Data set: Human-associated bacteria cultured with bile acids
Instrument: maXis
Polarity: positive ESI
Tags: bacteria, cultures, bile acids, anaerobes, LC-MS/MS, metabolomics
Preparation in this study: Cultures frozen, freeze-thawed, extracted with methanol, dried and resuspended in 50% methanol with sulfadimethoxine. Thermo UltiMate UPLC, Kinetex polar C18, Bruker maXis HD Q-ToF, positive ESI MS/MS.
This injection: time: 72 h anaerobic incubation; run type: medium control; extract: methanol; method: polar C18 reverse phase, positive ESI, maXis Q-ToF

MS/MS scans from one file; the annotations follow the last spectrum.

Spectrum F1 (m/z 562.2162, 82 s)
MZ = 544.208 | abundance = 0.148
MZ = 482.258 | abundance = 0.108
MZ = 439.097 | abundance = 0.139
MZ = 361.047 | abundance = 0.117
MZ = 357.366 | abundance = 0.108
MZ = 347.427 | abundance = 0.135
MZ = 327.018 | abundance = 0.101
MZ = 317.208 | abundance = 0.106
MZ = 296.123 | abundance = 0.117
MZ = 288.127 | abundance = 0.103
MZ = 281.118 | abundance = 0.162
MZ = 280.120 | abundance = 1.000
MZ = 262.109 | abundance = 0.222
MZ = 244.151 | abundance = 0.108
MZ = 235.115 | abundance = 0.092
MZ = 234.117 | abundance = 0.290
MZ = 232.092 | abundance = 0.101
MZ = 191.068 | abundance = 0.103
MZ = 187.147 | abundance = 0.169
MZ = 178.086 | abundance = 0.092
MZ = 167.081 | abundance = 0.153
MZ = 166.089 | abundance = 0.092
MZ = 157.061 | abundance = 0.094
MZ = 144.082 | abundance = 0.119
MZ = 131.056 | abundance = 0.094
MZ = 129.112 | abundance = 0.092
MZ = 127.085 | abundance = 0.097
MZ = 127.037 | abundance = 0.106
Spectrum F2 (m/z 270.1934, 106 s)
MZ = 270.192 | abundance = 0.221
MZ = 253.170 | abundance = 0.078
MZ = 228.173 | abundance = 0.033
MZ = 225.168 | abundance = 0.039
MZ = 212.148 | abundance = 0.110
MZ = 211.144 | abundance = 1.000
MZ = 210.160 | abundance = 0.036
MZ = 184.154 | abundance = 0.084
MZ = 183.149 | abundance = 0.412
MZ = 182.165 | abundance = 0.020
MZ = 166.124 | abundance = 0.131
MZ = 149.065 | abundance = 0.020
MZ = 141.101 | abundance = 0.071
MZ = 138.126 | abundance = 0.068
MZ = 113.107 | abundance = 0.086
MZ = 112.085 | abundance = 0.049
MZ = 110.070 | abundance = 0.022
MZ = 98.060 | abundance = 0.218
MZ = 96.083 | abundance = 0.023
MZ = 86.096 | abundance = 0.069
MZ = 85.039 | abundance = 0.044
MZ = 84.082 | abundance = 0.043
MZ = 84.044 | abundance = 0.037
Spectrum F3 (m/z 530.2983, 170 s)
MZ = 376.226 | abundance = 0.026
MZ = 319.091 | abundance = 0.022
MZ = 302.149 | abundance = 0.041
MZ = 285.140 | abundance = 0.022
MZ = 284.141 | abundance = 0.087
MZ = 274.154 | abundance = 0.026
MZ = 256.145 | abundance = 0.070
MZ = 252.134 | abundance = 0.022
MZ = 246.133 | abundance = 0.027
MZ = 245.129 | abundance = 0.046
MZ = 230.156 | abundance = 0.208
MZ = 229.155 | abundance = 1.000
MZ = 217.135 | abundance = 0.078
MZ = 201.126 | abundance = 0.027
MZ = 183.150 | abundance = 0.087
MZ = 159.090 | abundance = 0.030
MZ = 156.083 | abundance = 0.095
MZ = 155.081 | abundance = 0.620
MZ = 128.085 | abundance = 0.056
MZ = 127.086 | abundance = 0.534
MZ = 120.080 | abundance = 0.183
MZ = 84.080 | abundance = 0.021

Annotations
F1 (562.2162): Formula C24H29F2N9O3S ([M+H]+), rings plus double bonds: 14. No structure assigned.
Assigned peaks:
144.082 C7H11FNO+
157.061 C6H9N2O3+
234.117 C8H17FN5S+
361.047 C12H5F2N9O3+•
439.097 C15H15F2N9O3S+•
482.258 C24H30F2N9+ (loss of SO3)
F2 (270.1934): C12H24N5O2+; most likely C12H23N5O2 as [M+H]+. No structure assigned. Likely class: Carboxylic acids and derivatives.
Ranked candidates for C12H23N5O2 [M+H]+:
0.44 cyclo(L-Leu-Arg), CC(C)CC1NC(=O)C(CCCNC(=N)N)NC1=O
0.07 CCC(C)C1NC(=O)C(CCCNC(=N)N)NC1=O (in silico)
0.49 something else
Assigned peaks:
85.039 C3H5N2O+
86.096 C5H12N+
98.060 C5H8NO+
113.107 C6H13N2+
141.101 C7H13N2O+
183.149 C10H19N2O+ (loss of C2H5N3O)
211.144 C11H19N2O2+ (loss of CH5N3)
270.192 C12H24N5O2+ precursor
F3 (530.2983): C27H40N5O6+; most likely C27H39N5O6 as [M+H]+. No structure assigned.
Ranked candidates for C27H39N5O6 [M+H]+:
0.49 CCC(C)C(NC(=O)C1CCCN1C(=O)C(Cc1ccccc1)NC(=O)C1CCCN1C(=O)CN)C(=O)O
0.21 CC(C)CC(NC(=O)C1CCCN1C(=O)C(Cc1ccccc1)NC(=O)C1CCCN1C(=O)CN)C(=O)O
0.30 something else
Assigned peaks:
120.080 C8H10N+
127.086 C6H11N2O+
155.081 C7H11N2O2+
183.150 C10H19N2O+
229.155 C11H21N2O3+
245.129 C14H17N2O2+
256.145 C15H18N3O+
302.149 C16H20N3O3+
